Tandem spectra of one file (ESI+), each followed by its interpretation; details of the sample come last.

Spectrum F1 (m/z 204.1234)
Strong [> 30 %] | 204.1234 [C9H18NO4+ (precursor)] 85.0285 [C4H5O2+ acylcarnitine marker]
Medium [10–30 %] | 145.0499 [C6H9O4+ (piece *CC(CC(=O)O)OC(C)=O)] 60.0812 [C3H10N+ protonated trimethylamine]
Weak [≤ 10 %] | 86.0319
Best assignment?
[M]+, C9H18NO4, CC(=O)OC(CC(=O)O)C[N+](C)(C)C, Acetylcarnitine [level 2] Lipid shorthand: CAR 2:0. Class: Lipids and lipid-like molecules > Fatty Acyls. RT = 0.7 min

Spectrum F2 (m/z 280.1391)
Strong [> 30 %] | 262.1285 [C11H20NO6+ loss of H2O] 244.1179 [C11H18NO5+ loss of 2 H2O] 216.1231 [C10H18NO4+ loss of CH2O2 + H2O] 164.9304
Medium [10–30 %] | 280.1389 [C11H22NO7+ (precursor)] 263.1327 234.1334 [C10H20NO5+ loss of CH2O2] 150.0778 149.0233 [C8H5O3+ loss of C3H17NO4] 118.0866 [C5H12NO2+ loss of C6H10O5] 72.0812 [C4H10N+]
Weak [≤ 10 %] | 245.1214 222.0483 211.9056 198.1131 [C10H16NO3+ loss of CH6O4] 171.9288 127.0393 [C6H7O3+ loss of C5H15NO4] 91.8934 91.8903 84.9599 84.0809 [C5H10N+ loss of C6H12O7]
Annotation?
Likely formula C11H21NO7 ([M+H]+, ion C11H22NO7+). Likely class: Carboxylic acids and derivatives. RT = 0.7 min

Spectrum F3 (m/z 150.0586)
Strong [> 30 %] | 133.0321 [C5H9O2S+ loss of NH3] 128.0195 104.0529 [C4H10NS+ loss of CH2O2] 61.0111 [C2H5S+ loss of C3H7NO2] 56.0500 [C3H6N+ loss of C2H6O2S]
Medium [10–30 %] | 150.0586 [C5H12NO2S+ (precursor)] 102.0551 [C4H8NO2+ loss of CH4S] 100.0244
Weak [≤ 10 %] | 146.0301 134.0354 105.9631 105.0035 87.0264 [C4H7S+ loss of CH5NO2] 86.0601 74.0603 [C3H8NO+ loss of C2H4OS]
Identity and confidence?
[M+H]+, C5H11NO2S, CSCCC(N)C(=O)O, Methionine [level 2] No standard was run, so an isomer is possible. Compound class: Organic acids and derivatives / Carboxylic acids and derivatives. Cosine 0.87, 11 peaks. RT = 0.7 min

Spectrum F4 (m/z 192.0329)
Strong [> 30 %] | 146.0273 [C5H8NO2S+ loss of CH2O2] 107.9600
Medium [10–30 %] | 105.0006 [C3H5O2S+ loss of C3H5NO2] 100.0216 [C4H6NS+ loss of C2H4O4] 88.0394 [C3H6NO2+ loss of C3H4O2S]
Weak [≤ 10 %] | 192.0333 [C6H10NO4S+ (precursor)] 188.9254 151.9503 147.0312 135.0446 135.0033 128.0199 105.9633 86.9901 [C3H3OS+ loss of C3H7NO3] 58.9956 [C2H3S+ loss of C4H7NO4] 58.0657 [C3H8N+ loss of C3H2O4S]
Identity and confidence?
Likely formula C6H9NO4S ([M+H]+, ion C6H10NO4S+). Likely class: Carboxylic acids and derivatives. RT = 0.8 min.
Chance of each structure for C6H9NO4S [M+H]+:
- 2-methyl-1,3-thiazolidine-2,4-dicarboxylic acid, CC1(C(=O)O)NC(C(=O)O)CS1 (0.49)
- 2-(carboxymethyl)-1,3-thiazolidine-4-carboxylic acid, O=C(O)CC1NC(C(=O)O)CS1 (0.10)
- 2-methyl-1,3-thiazolidine-2,5-dicarboxylic acid, CC1(C(=O)O)NCC(C(=O)O)S1 (0.05)
- thiomorpholine-2,5-dicarboxylic acid, O=C(O)C1CSC(C(=O)O)CN1 (0.05)
- not listed (0.31)

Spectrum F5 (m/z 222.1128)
Strong [> 30 %] | 222.1127 [C12H16NO3+ (precursor)] 178.1230 [C11H16NO+ loss of CO2] 119.0495 [C8H7O+ loss of C4H9NO2] 58.0656 [C3H8N+ loss of C9H8O3]
Medium [10–30 %] | 163.0392 [C9H7O3+ loss of C3H9N] 135.0443 [C8H7O2+ loss of C4H9NO] 91.0543 [C7H7+ loss of C5H9NO3] 61.0401
Weak [≤ 10 %] | 200.9729 179.1263 177.9567 172.9524 164.9302 155.9750 144.0658 [C6H10NO3+ loss of C6H6] 136.0480 120.0528 118.0415 97.0285 [C5H5O2+ loss of C7H11NO] 60.0449 [C2H6NO+ loss of C10H10O2] 59.0734
Which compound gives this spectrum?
Composition C12H16NO3+; not identified further. RT = 0.8 min

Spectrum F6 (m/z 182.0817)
Strong [> 30 %] | 165.0549 [C9H9O3+ loss of NH3] 136.0761 [C8H10NO+ tyrosine immonium] 123.0443 [C7H7O2+ loss of C2H5NO] 113.9639
Medium [10–30 %] | 159.9693 147.0443 [C9H7O2+ loss of H2O + NH3] 141.9590 131.9746 119.0495 [C8H7O+ loss of CH5NO2]
Weak [≤ 10 %] | 182.0817 [C9H12NO3+ (precursor)] 154.9904 137.0795 91.0543 [C7H7+ benzyl/tropylium] 72.9374
What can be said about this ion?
Best structure, with high confidence: Tyrosine, NC(Cc1ccc(O)cc1)C(=O)O (C9H11NO3, [M+H]+). Likely class: Carboxylic acids and derivatives. RT = 0.9 min.
Chance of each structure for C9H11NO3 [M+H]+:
- Tyrosine, NC(Cc1ccc(O)cc1)C(=O)O (0.95)
- not listed (0.05)

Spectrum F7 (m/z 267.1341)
Strong [> 30 %] | 267.1339 [C13H19N2O4+ (precursor)] 84.0810 [C5H10N+ loss of C8H9NO4]
Medium [10–30 %] | 130.0867 [C6H12NO2+ loss of C7H7NO2] 96.0445 [C5H6NO+ loss of C8H13NO3]
Weak [≤ 10 %] | 249.1242 [C13H17N2O3+ loss of H2O] 228.2728 222.1331 210.2347 172.0969 [C8H14NO3+ loss of C5H5NO] 151.1494 [C11H19+ loss of C2N2O4] 136.0625 [C7H8N2O+•] 126.0916 [C7H12NO+ loss of C6H7NO3] 61.0401
What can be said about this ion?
Ion formula probably C13H19N2O4+. RT = 1.0 min

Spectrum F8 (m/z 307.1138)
Strong [> 30 %] | 174.0764 [C7H12NO4+ loss of C4H7NO4] 160.0606 [C6H10NO4+ loss of C5H9NO4] 132.0659 [C5H10NO3+ loss of C6H9NO5]
Medium [10–30 %] | 307.1138 [C11H19N2O8+ (precursor)] 146.0815 [C6H12NO3+ loss of C5H7NO5] 114.0552 [C5H8NO2+ loss of C6H11NO6] 102.0551 [C4H8NO2+] 88.0394 [C3H6NO2+] 86.0602 [C4H8NO+]
Weak [≤ 10 %] | 175.0797 161.0639 128.0709 [C6H10NO2+ loss of C5H9NO6] 74.0603 [C3H8NO+] 59.0496 [C3H7O+]
Annotation?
Likely formula C11H18N2O8 ([M+H]+, ion C11H19N2O8+). Likely class: Carboxylic acids and derivatives. RT = 1.0 min.
Chance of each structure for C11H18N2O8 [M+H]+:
- CC(C(=O)O)N(CCN(CC(=O)O)CC(=O)O)CC(=O)O (0.14)
- COC(=O)CN(CCN(CC(=O)O)CC(=O)O)CC(=O)O (in silico) (0.04)
- CC(CN(CC(=O)O)CC(=O)O)N(CC(=O)O)CC(=O)O (0.03)
- not listed (0.79)

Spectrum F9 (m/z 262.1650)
Strong [> 30 %] | 262.1652 [C12H24NO5+ (precursor)] 85.0285 [C4H5O2+ loss of C8H19NO3]
Medium [10–30 %] | 164.9305 164.9211 145.0500 [C6H9O4+ loss of C6H15NO] 112.0760 [C6H10NO+ loss of C6H14O4] 90.9767 60.0812 [C3H10N+]
Weak [≤ 10 %] | 233.2792 132.8925 132.8877 90.9899
Best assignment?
[M+H]+ of CAR 5:0;O, C12H23NO5 (rule-based lipid annotation). RT = 1.1 min

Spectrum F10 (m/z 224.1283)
Strong [> 30 %] | 224.1282 [C12H18NO3+ (precursor)] 165.0549 [C9H9O3+ loss of C3H9N]
Medium [10–30 %] | 200.9728 177.9567 155.9749 121.0650 [C8H9O+ loss of C4H9NO2] 93.0700 [C7H9+ loss of C5H9NO3] 58.0656 [C3H8N+ loss of C9H10O3]
Weak [≤ 10 %] | 174.9939 166.0581 162.0074 159.9691 156.9826 143.0343 141.9590 137.9645 132.9591 120.0526 119.0493 [C8H7O+ loss of C4H11NO2] 113.9640 95.0488 [C6H7O+ loss of C6H11NO2] 94.0733 91.0541 [C7H7+ loss of C5H11NO3] 90.9767 84.9599 79.0545 [C6H7+ loss of C6H11NO3] 60.0812 [C3H10N+ loss of C9H8O3] 59.0689
Which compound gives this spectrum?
Composition C12H18NO3+; not identified further. RT = 1.4 min

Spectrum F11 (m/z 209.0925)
Strong [> 30 %] | 192.0659 [C10H10NO3+ loss of NH3] 174.0552 [C10H8NO2+ loss of H2O + NH3] 150.0552 [C8H8NO2+ loss of C2H5NO] 146.0604 [C9H8NO+ loss of CH5NO2] 136.0761 [C8H10NO+ (piece *CC(=O)c1ccccc1N)] 94.0652 [C6H8N+ (piece *c1ccccc1N)]
Medium [10–30 %] | 164.0704 [C9H10NO2+ loss of CH3NO] 120.0447 [C7H6NO+ (piece *C(=O)c1ccccc1N)] 118.0653 [C8H8N+ loss of C2H5NO3] 99.0079 [C4H3O3+ loss of C6H10N2] 74.0240 [C2H4NO2+ loss of C8H9NO]
Weak [≤ 10 %] | 209.0927 [C10H13N2O3+ (precursor)] 193.0697 192.1022 175.0589 163.0866 [C9H11N2O+ loss of CH2O2] 151.0391 147.0636 146.0301 143.9972 137.0795 129.0185 95.0686 84.9598 80.9481
Which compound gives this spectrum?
[M+H]+ of Kynurenine (C10H12N2O3); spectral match. Nc1ccccc1C(=O)CC(N)C(=O)O. Belongs to Organooxygen compounds. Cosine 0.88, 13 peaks. RT = 1.5 min

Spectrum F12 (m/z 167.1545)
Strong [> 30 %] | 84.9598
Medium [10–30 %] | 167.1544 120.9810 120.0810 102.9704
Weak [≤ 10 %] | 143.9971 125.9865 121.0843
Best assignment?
Unassigned. RT = 1.6 min

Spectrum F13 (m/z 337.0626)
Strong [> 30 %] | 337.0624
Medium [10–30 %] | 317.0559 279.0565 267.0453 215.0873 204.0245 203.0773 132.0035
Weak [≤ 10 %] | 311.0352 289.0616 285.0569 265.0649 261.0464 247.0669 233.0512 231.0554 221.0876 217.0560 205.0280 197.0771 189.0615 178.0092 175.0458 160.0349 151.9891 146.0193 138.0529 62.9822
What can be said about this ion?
No confident match or formula. RT = 1.8 min

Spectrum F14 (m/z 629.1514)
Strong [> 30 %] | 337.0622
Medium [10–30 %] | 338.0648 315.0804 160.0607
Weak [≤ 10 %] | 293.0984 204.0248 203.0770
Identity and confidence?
No confident match or formula. RT = 1.8 min

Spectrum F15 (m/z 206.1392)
Strong [> 30 %] | 206.1391 [C9H20NO4+ (precursor)] 188.1285 [C9H18NO3+ loss of H2O] 76.0760 [C3H10NO+ loss of C6H10O3]
Medium [10–30 %] | 170.1178 [C9H16NO2+ loss of 2 H2O] 130.0502 102.0551 [C4H8NO2+ loss of C5H12O2] 84.9599 74.0241 [C2H4NO2+ loss of C7H16O2] 58.0656 [C3H8N+ loss of C6H12O4]
Weak [≤ 10 %] | 184.9701 172.9076 143.9973 125.9865 103.0753 [C5H11O2+ loss of C4H9NO2] 85.0650 [C5H9O+ loss of C4H11NO3]
Identity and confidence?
Level 3: C9H19NO4 | [M+H]+ | Dexpanthenol or isomer | CC(C)(CO)C(O)C(=O)NCCCO. Class: Fatty Acyls. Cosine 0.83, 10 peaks. RT = 1.8 min

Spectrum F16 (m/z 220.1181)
Strong [> 30 %] | 220.1181 [C9H18NO5+ (precursor)] 90.0550 [C3H8NO2+ loss of C6H10O3]
Medium [10–30 %] | 202.1079 [C9H16NO4+ loss of H2O] 184.0973 [C9H14NO3+ loss of 2 H2O] 124.0760 [C7H10NO+ loss of C2H8O4] 116.0344 [C4H6NO3+ (piece *C(=O)NCCC(=O)O)]
Weak [≤ 10 %] | 142.0866 [C7H12NO2+ loss of C2H6O3] 103.0755 [C5H11O2+ (piece *C(O)C(C)(C)CO)] 98.0238 [C4H4NO2+ loss of C5H14O3] 95.0492 [C6H7O+ loss of C3H11NO4] 85.0649 [C5H9O+ loss of C4H9NO4] 72.0447 [C3H6NO+ loss of C6H12O4]
Annotation?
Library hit: pantothenic acid; C9H17NO5; [M+H]+; CC(C)(CO)C(O)C(=O)NCCC(=O)O. Compound class: Organic oxygen compounds / Organooxygen compounds. RT = 1.9 min

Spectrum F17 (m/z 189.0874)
Strong [> 30 %] | 102.0551 [C4H8NO2+ loss of C3H5NO2]
Medium [10–30 %] | 189.0874 [C7H13N2O4+ (precursor)] 58.0656 [C3H8N+ loss of C4H5NO4] 56.0500 [C3H6N+ loss of C4H7NO4]
Weak [≤ 10 %] | 143.0819 [C6H11N2O2+ loss of CH2O2] 103.0584
Identity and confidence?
Composition C7H13N2O4+; not identified further. Likely class: Carboxylic acids and derivatives. May be an in-source fragment. RT = 1.9 min

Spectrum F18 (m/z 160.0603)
Strong [> 30 %] | 132.0659 [C5H10NO3+ loss of CO] 129.0661 114.0552 [C5H8NO2+ loss of CH2O2] 113.9639 102.0551 [C4H8NO2+ loss of C2H2O2] 86.0602 [C4H8NO+ loss of C2H2O3]
Medium [10–30 %] | 160.0606 [C6H10NO4+ (precursor)] 131.9746 130.0502 [C5H8NO3+ loss of CH2O] 88.0394 [C3H6NO2+ loss of C3H4O2] 74.0603 [C3H8NO+ loss of C3H2O3] 60.0449 [C2H6NO+ loss of C4H4O3] 56.0500 [C3H6N+ loss of C3H4O4]
Weak [≤ 10 %] | 133.0691 131.0819 130.0695 84.9599 72.9375 72.0811 [C4H10N+ loss of C2O4] 72.0448 [C3H6NO+ loss of C3H4O3]
Identity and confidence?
Composition C6H10NO4+; not identified further. May be an in-source fragment. RT = 2.0 min

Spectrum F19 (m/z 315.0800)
Strong [> 30 %] | 315.0801 [C10H16N2NaO8+ (precursor)]
Medium [10–30 %] | 182.0427 [C6H9NNaO4+ loss of C4H7NO4]
Weak [≤ 10 %] | 257.0745 [C8H14N2NaO6+ loss of C2H2O2] 239.0639 [C8H12N2NaO5+ loss of C2H4O3] 183.0463 154.0114 [C4H5NNaO4+ loss of C6H11NO4] 138.0529 [C5H9NNaO2+ loss of C5H7NO6] 125.1051 72.0811 [C4H10N+]
Best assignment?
Level 2: EDTA | C10H16N2O8 | [M+Na]+ | OC(=O)CN(CCN(CC(=O)O)CC(=O)O)CC(=O)O. Compound class: Organic acids and derivatives > Carboxylic acids and derivatives. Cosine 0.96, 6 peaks. RT = 2.0 min

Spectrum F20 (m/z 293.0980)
Strong [> 30 %] | 160.0606 [C6H10NO4+ (piece *CCN(CC(=O)O)CC(=O)O)] 132.0659 [C5H10NO3+ loss of C5H7NO5]
Medium [10–30 %] | 293.0981 [C10H17N2O8+ (precursor)]
Weak [≤ 10 %] | 161.0638 114.0552 [C5H8NO2+ loss of C5H9NO6] 88.0394 [C3H6NO2+] 86.0602 [C4H8NO+]
Identity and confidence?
Neutral formula C10H16N2O8 ([M+H]+); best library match EDTA, SMILES O=C(O)CN(CCN(CC(=O)O)CC(=O)O)CC(=O)O. Compound class: Organic acids and derivatives / Carboxylic acids and derivatives. RT = 2.0 min

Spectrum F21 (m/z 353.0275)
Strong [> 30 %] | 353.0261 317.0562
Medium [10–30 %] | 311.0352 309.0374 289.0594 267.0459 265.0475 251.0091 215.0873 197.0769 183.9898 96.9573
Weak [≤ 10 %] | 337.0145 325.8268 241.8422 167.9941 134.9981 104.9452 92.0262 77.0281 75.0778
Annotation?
No annotation. RT = 2.0 min

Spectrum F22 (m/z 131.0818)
Strong [> 30 %] | 131.0819 [C5H11N2O2+ (precursor)] 102.0551 [C4H8NO2+ loss of CH3N] 85.0762 [C4H9N2+ loss of CH2O2] 56.0500 [C3H6N+ loss of C2H5NO2]
Medium [10–30 %] | 88.0394 [C3H6NO2+ loss of C2H5N] 86.0966 74.0604 [C3H8NO+ loss of C2H3NO] 72.0686 58.0656 [C3H8N+ loss of C2H3NO2]
Weak [≤ 10 %] | 122.0194 114.0916 114.0553 [C5H8NO2+ loss of NH3] 113.9640 107.9505 103.0584 100.0395 [C4H6NO2+ loss of CH5N] 87.0918 [C4H11N2+ loss of CO2] 86.0602 [C4H8NO+ loss of CH3NO] 72.0811 [C4H10N+ loss of CHNO2] 70.0655 [C4H8N+ loss of CH3NO2] 60.0449 [C2H6NO+ loss of C3H5NO]
Annotation?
Likely formula C5H10N2O2 ([M+H]+, ion C5H11N2O2+). RT = 2.0 min.
Chance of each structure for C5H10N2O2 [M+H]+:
- 2-imidazolidin-1-ylacetic acid, O=C(O)CN1CCNC1 (0.26)
- not listed (0.74)

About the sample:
Organism: Rattus norvegicus
MS platform: Q Exactive
Sex: male
Study: Nicotine Feeding Response Metabolomics
